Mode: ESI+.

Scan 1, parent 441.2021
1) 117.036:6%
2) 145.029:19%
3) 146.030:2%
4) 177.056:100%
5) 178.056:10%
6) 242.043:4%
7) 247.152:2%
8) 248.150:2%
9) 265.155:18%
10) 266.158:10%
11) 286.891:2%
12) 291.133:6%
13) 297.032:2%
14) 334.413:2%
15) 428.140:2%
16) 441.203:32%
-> C24H28N2O6, [M+H]+: Diferuloyl putrescine or an isomer (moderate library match). C(CCCNC(=O)C=Cc1ccc(O)c(OC)c1)NC(=O)C=Cc1ccc(O)c(OC)c1. tR 3.5 min.
Peak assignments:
  441.203 = precursor
  291.133 = C15H19N2O4+ loss of C9H10O2
  265.155 = C14H21N2O3+ loss of C10H8O3
  177.056 = C10H9O3+
  145.029 = C9H5O2+

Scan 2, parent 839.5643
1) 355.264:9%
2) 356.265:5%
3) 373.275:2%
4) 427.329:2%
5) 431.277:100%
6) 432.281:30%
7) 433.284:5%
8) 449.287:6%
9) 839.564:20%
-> Composition C48H80NaO10+; not identified further. Class: Steroids and steroid derivatives. Estimated probability 1.00. tR 4.5 min.
Peak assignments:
  355.264 = C24H35O2+

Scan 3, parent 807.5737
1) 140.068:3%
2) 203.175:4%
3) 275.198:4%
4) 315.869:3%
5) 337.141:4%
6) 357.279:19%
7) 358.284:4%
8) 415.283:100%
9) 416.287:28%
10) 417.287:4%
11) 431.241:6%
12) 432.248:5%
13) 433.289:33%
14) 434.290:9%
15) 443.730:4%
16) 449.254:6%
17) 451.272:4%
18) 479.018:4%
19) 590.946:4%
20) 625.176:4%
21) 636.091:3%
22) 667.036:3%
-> Composition C48H80NaO8+; not identified further. Class: Steroids and steroid derivatives. Estimated probability 0.97. tR 5.2 min.
Peak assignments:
  275.198 = C16H28NaO2+

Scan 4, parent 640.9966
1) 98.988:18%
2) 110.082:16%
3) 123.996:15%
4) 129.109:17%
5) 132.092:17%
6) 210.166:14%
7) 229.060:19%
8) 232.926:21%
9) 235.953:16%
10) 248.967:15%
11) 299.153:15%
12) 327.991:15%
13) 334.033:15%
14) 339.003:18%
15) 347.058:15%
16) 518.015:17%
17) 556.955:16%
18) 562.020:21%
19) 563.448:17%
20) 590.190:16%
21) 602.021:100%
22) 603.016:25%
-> No confident match or formula. tR 3.3 min.

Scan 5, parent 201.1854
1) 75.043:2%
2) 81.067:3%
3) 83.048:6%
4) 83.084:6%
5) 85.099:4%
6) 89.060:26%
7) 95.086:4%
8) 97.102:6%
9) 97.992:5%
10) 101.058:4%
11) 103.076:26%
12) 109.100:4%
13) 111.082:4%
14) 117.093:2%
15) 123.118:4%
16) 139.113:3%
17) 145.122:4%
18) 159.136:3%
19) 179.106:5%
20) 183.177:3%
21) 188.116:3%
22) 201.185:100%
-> Composition C12H25O2+; not identified further. Class: Fatty Acyls. Estimated probability 1.00. tR 6.1 min.
Possible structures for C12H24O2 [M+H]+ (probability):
  Dodecanoic acid, CCCCCCCCCCCC(=O)O 26%
  Methyl undecanoate, CCCCCCCCCCC(=O)OC 9%
  not listed 65%
Peak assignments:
  201.185 = precursor
  145.122 = C8H17O2+ loss of C4H8
  139.113 = C9H15O+ loss of C3H10O
  123.118 = C9H15+ loss of C3H10O2
  103.076 = C5H11O2+ loss of C7H14
  97.102 = C7H13+ loss of C5H12O2
  95.086 = C7H11+ loss of C5H14O2
  83.048 = C5H7O+ loss of C7H18O
  75.043 = C3H7O2+ loss of C9H18

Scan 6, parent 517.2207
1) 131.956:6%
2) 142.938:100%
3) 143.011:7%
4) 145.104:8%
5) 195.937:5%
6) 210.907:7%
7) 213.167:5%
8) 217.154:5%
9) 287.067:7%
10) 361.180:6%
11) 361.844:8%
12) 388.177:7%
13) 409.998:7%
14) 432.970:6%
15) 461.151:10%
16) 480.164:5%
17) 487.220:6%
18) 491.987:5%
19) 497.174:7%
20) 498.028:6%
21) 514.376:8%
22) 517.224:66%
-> Unknown. tR 4.4 min.

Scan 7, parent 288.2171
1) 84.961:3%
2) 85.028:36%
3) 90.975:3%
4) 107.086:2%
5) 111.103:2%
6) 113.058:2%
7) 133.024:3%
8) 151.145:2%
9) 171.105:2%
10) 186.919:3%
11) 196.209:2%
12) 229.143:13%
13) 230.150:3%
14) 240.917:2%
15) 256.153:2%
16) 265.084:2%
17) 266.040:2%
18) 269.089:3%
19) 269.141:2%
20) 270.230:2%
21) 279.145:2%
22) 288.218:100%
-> Composition C15H30NO4+; not identified further. Class: Fatty Acyls. Estimated probability 0.99. tR 3.6 min.
Peak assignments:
  288.218 = precursor
  229.143 = C12H21O4+ loss of C3H9N
  107.086 = C8H11+ loss of C7H19NO4
  85.028 = C4H5O2+

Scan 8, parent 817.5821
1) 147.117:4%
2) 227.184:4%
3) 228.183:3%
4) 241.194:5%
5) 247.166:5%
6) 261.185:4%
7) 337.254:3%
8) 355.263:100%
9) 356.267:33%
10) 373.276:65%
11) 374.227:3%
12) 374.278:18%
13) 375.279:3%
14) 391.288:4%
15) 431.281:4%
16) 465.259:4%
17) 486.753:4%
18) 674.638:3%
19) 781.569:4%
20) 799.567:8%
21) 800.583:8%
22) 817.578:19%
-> Composition C48H81O10+; not identified further. Class: Steroids and steroid derivatives. Estimated probability 1.00. tR 4.6 min.
Possible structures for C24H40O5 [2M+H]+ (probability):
  cholic acid, CC(CCC(=O)O)C1CCC2C3C(O)CC4CC(O)CCC4(C)C3CC(O)C12C 30%
  not listed 70%
Peak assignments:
  817.578 = precursor
  799.567 = C48H79O9+ loss of H2O
  431.281 = C26H39O5+
  373.276 = C24H37O3+
  355.263 = C24H35O2+
  241.194 = C18H25+

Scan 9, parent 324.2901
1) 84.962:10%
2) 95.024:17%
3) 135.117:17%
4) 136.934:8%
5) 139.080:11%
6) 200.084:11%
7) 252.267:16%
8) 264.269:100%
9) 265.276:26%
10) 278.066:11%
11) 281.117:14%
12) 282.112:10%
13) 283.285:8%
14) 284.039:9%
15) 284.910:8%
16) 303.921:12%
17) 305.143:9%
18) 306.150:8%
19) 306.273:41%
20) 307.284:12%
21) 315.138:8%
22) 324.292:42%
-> Composition C20H38NO2+; not identified further. Estimated probability 0.96. tR 6.2 min.
Peak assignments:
  324.292 = precursor
  264.269 = C18H34N+ loss of C2H4O2
  252.267 = C17H34N+ loss of C3H4O2
  135.117 = C10H15+ loss of C10H23NO2

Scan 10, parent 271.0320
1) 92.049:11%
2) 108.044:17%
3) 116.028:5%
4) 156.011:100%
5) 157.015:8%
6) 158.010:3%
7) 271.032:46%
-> C9H10N4O2S2, seen as [M+H]+. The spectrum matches sulfamethizole, Cc1nnc(NS(=O)(=O)c2ccc(N)cc2)s1 (MSI level 2). Stereochemistry is not determined. Belongs to Benzene and substituted derivatives. tR 2.2 min.
Peak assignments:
  271.032 = precursor
  158.010 = C6H8NS2+ loss of C3H3N3O2
  156.011 = C6H6NO2S+ loss of C3H5N3S
  116.028 = C3H6N3S+ loss of C6H5NO2S
  108.044 = C6H6NO+ loss of C3H5N3OS2
  92.049 = C6H6N+ loss of C3H5N3O2S2

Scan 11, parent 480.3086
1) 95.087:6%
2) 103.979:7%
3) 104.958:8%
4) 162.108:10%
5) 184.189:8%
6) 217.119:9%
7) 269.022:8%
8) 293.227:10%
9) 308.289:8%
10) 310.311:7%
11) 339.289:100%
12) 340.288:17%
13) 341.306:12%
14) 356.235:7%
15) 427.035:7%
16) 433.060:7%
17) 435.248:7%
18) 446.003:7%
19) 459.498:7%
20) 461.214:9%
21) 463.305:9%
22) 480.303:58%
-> Level 3: LPE 18:1 | C23H46NO7P | [M+H]+. tR 6.1 min.
Peak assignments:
  480.303 = precursor
  435.248 = C21H40O7P+ loss of C2H7N
  341.306 = C21H41O3+ loss of C2H6NO4P
  339.289 = C21H39O3+ loss of C2H8NO4P
  310.311 = C20H40NO+ loss of C3H7O6P

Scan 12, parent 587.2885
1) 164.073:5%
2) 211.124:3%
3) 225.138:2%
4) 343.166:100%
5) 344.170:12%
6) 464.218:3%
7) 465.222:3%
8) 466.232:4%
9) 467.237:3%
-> Ion C33H39N4O6+, likely [M+H]+ of C33H38N4O6; structure open. Class: Tetrapyrroles and derivatives. Estimated probability 0.98. tR 3.6 min.
Possible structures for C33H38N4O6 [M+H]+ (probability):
  C=CC1=C(C)C(Cc2[nH]c(C=C3N=C(CC4NC(=O)C(C)=C4C=C)C(C)=C3CCC(=O)O)c(CCC(=O)O)c2C)NC1=O (in silico) 13%
  not listed 87%
Peak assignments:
  466.232 = C26H32N3O5+ loss of C7H7NO
  343.166 = C19H23N2O4+

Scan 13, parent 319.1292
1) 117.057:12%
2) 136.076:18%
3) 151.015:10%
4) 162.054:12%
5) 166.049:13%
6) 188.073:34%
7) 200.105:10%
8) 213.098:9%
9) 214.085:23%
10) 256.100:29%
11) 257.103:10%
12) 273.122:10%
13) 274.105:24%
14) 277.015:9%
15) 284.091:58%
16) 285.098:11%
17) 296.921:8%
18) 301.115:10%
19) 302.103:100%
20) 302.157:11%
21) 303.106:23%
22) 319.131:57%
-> Composition C16H19N2O5+; not identified further. Estimated probability 0.98. tR 3.2 min.
Peak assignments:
  319.131 = precursor
  302.103 = C16H16NO5+ loss of NH3
  284.091 = C16H14NO4+ loss of H2O + NH3
  273.122 = C15H17N2O3+ loss of CH2O2
  214.085 = C13H12NO2+ loss of C3H7NO3
  166.049 = C8H8NO3+ loss of C8H11NO2
  162.054 = C9H8NO2+ loss of C7H11NO3
  136.076 = C8H10NO+ loss of C8H9NO4

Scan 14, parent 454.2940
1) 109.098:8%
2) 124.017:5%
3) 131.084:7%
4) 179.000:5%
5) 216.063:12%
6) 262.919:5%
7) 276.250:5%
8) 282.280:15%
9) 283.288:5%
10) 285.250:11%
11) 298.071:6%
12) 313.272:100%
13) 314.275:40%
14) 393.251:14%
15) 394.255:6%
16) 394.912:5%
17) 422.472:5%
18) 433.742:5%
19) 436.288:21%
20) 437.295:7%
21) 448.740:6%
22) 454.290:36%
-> lysophosphatidylethanolamine; LPE 16:0; C21H44NO7P; [M+H]+. tR 5.9 min.
Peak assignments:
  454.290 = precursor
  313.272 = C19H37O3+ loss of C2H8NO4P
  282.280 = C18H36NO+ loss of C3H9O6P
  216.063 = C5H15NO6P+

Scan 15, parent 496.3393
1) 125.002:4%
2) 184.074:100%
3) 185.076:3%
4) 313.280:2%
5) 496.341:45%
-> Composition C24H51NO7P+; not identified further. Class: Glycerophospholipids. Estimated probability 0.99. tR 5.9 min.
Peak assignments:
  496.341 = precursor
  184.074 = C5H15NO4P+

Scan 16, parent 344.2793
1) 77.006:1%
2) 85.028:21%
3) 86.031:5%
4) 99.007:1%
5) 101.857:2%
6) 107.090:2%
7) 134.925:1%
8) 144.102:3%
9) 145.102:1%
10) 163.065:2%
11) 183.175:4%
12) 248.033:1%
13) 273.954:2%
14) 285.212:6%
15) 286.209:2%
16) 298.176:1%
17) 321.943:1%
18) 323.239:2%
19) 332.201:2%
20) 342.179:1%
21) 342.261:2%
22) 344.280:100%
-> Composition C19H38NO4+; not identified further. Estimated probability 1.00. tR 4.9 min.
Peak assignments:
  344.280 = precursor
  183.175 = C12H23O+ loss of C7H15NO3
  144.102 = C7H14NO2+
  99.007 = C4H3O3+
  85.028 = C4H5O2+

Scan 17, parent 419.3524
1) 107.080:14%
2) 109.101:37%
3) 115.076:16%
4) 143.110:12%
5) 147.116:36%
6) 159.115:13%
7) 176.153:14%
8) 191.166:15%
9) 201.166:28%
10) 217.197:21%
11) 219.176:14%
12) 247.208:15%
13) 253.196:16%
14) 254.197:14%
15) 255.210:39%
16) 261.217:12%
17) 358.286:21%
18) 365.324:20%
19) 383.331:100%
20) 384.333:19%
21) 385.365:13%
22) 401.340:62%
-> Composition C27H47O3+; not identified further. Class: Steroids and steroid derivatives. Estimated probability 0.99. tR 5.2 min.
Possible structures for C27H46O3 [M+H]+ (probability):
  20,22-dihydroxycholesterol, CC(C)CCC(O)C(C)(O)C1CCC2C3CC=C4CC(O)CCC4(C)C3CCC21C 34%
  CC(C)=CCCC(C)C1CCC2C3C(O)CC4CC(O)CCC4(C)C3CC(O)C12C 14%
  7alpha,12alpha-dihydroxy-5beta-cholestan-3-one, CC(C)CCCC(C)C1CCC2C3C(O)CC4CC(=O)CCC4(C)C3CC(O)C12C 10%
  24S,25-dihydroxycholesterol, CC(CCC(O)C(C)(C)O)C1CCC2C3CC=C4CC(O)CCC4(C)C3CCC12C 6%
  not listed 36%
Peak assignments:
  401.340 = C27H45O2+ loss of H2O
  383.331 = C27H43O+ loss of 2 H2O
  219.176 = C15H23O+
  217.197 = C16H25+
  147.116 = C11H15+
  115.076 = C6H11O2+
  109.101 = C8H13+

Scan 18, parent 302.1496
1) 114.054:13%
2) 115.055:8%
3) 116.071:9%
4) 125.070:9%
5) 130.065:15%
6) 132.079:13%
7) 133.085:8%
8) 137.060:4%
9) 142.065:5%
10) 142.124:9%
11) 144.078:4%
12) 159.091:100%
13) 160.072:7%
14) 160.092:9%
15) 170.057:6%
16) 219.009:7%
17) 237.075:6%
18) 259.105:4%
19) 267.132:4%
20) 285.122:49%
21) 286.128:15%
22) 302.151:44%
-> trp-pro, NC(Cc1c[nH]c2ccccc12)C(=O)N1CCCC1C(=O)O or a close isomer (C16H19N3O3, [M+H]+). Class: Carboxylic acids and derivatives. Estimated probability 0.93. tR 2.4 min.
Possible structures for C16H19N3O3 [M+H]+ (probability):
  trp-pro, NC(Cc1c[nH]c2ccccc12)C(=O)N1CCCC1C(=O)O 93%
  not listed 7%
Peak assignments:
  302.151 = precursor
  285.122 = C16H17N2O3+ loss of NH3
  170.057 = C6H8N3O3+ loss of C10H12
  160.072 = C5H10N3O3+ loss of C11H10
  159.091 = C10H11N2+ loss of C6H9NO3
  142.124 = C8H16NO+ loss of C8H4N2O2
  142.065 = C10H8N+ loss of C6H12N2O3
  130.065 = C9H8N+ loss of C7H12N2O3
  125.070 = C6H9N2O+ loss of C10H11NO2
  116.071 = C5H10NO2+ loss of C11H10N2O
  115.055 = C9H7+ loss of C7H13N3O3
  114.054 = C5H8NO2+ loss of C11H12N2O

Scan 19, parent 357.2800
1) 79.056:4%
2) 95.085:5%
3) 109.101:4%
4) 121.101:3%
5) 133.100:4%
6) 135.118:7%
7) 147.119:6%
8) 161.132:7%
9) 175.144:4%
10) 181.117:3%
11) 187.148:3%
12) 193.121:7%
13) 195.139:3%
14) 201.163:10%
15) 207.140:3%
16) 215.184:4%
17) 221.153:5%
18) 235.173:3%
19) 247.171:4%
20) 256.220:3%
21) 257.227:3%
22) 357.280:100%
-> Composition C24H37O2+; not identified further. Class: Steroids and steroid derivatives. Estimated probability 0.92. tR 4.3 min.
Peak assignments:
  357.280 = precursor
  257.227 = C19H29+ loss of C5H8O2
  247.171 = C16H23O2+ loss of C8H14
  221.153 = C14H21O2+ loss of C10H16
  201.163 = C15H21+ loss of C9H16O2
  195.139 = C12H19O2+ loss of C12H18
  193.121 = C12H17O2+ loss of C12H20
  187.148 = C14H19+ loss of C10H18O2
  161.132 = C12H17+ loss of C12H20O2
  135.118 = C10H15+
  133.100 = C10H13+
  121.101 = C9H13+
  109.101 = C8H13+
  95.085 = C7H11+

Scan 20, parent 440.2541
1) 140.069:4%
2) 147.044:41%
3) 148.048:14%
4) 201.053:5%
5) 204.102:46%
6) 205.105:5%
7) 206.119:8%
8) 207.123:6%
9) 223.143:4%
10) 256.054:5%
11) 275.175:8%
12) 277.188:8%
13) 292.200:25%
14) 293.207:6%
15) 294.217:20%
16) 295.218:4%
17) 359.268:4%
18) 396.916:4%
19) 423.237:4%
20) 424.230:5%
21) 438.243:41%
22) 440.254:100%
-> Ion C25H34N3O4+, likely [M+H]+ of C25H33N3O4; structure open. Estimated probability 0.93. tR 2.7 min.
Peak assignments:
  440.254 = precursor
  294.217 = C16H28N3O2+ loss of C9H6O2
  292.200 = C16H26N3O2+ loss of C9H8O2
  275.175 = C16H23N2O2+ loss of C9H11NO2
  223.143 = C12H19N2O2+
  206.119 = C12H16NO2+
  204.102 = C12H14NO2+
  147.044 = C9H7O2+

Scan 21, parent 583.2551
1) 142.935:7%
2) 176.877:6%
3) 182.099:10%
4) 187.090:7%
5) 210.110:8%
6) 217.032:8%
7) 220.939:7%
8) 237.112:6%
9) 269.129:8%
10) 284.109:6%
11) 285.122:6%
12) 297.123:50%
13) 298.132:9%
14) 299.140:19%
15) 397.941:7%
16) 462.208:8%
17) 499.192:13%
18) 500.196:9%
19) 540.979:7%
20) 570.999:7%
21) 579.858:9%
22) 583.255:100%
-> Composition C33H35N4O6+; not identified further. Estimated probability 0.91. tR 4.6 min.
Peak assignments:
  583.255 = precursor
  500.196 = C32H26N3O3+ loss of CH9NO3
  462.208 = C31H28NO3+ loss of C2H7N3O3
  299.140 = C17H19N2O3+
  297.123 = C17H17N2O3+
  285.122 = C16H17N2O3+
  284.109 = C20H14NO+
  269.129 = C16H17N2O2+

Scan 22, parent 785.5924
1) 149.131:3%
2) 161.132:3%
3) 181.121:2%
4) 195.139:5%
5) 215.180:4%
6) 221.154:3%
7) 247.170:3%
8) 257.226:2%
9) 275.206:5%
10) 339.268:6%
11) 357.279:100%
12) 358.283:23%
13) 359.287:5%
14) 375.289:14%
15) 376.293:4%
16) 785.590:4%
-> Composition C48H81O8+; not identified further. Class: Steroids and steroid derivatives. Estimated probability 1.00. tR 5.2 min.
Possible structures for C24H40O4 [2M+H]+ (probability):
  ChenoDeoxyCholic acid, CC(CCC(=O)O)C1CCC2C3C(O)CC4CC(O)CCC4(C)C3CCC12C 30%
  Hyodeoxycholic acid, CC(CCC(=O)O)C1CCC2C3CC(O)C4CC(O)CCC4(C)C3CCC12C 6%
  not listed 64%
Peak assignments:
  785.590 = precursor
  375.289 = C24H39O3+
  357.279 = C24H37O2+
  339.268 = C24H35O+
  215.180 = C16H23+
  195.139 = C12H19O2+

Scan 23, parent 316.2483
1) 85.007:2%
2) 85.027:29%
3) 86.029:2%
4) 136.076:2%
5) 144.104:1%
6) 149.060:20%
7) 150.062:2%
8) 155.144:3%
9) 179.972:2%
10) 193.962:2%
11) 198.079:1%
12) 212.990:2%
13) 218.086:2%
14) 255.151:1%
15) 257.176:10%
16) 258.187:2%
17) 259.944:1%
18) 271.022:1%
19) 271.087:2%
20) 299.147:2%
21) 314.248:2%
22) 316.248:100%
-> Composition C17H34NO4+; not identified further. Class: Fatty Acyls. Estimated probability 0.99. tR 4.3 min.
Peak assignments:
  316.248 = precursor
  257.176 = C14H25O4+ loss of C3H9N
  155.144 = C10H19O+ loss of C7H15NO3
  149.060 = C9H9O2+ loss of C8H25NO2
  136.076 = C8H10NO+ loss of C9H24O3
  85.027 = C4H5O2+

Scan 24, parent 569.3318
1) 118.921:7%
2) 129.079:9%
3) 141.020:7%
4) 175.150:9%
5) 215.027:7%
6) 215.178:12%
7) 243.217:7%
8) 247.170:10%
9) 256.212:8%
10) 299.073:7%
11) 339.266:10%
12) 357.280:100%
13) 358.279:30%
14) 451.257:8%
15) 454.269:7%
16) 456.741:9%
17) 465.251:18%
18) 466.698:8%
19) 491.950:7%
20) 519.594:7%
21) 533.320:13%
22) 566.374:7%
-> Composition C30H49O10+; not identified further. Class: Steroids and steroid derivatives. Estimated probability 0.95. tR 4.6 min.
Peak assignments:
  465.251 = C25H37O8+ loss of C5H12O2
  451.257 = C21H39O10+ loss of C9H10
  357.280 = C24H37O2+
  339.266 = C24H35O+
  247.170 = C16H23O2+
  215.178 = C16H23+

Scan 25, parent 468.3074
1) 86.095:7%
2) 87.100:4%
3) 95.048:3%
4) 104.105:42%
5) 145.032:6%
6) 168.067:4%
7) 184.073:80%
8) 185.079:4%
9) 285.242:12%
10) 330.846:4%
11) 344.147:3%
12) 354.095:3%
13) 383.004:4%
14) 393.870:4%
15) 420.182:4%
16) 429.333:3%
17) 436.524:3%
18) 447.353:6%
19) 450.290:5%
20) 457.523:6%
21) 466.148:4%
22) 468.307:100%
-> Composition C22H47NO7P+; not identified further. Class: Glycerophospholipids. Estimated probability 0.99. tR 5.4 min.
Peak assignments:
  468.307 = precursor
  285.242 = C17H33O3+ loss of C5H14NO4P
  184.073 = C5H15NO4P+
  168.067 = C8H10NO3+

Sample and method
Organism or sample type: Homo sapiens
Acquired on: impact
Clinical group: healthy
Extract: ethanol-water (9:1)
Method: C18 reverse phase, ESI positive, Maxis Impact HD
Material: feces
Time: day 18
Dataset: Malawi Legume Study
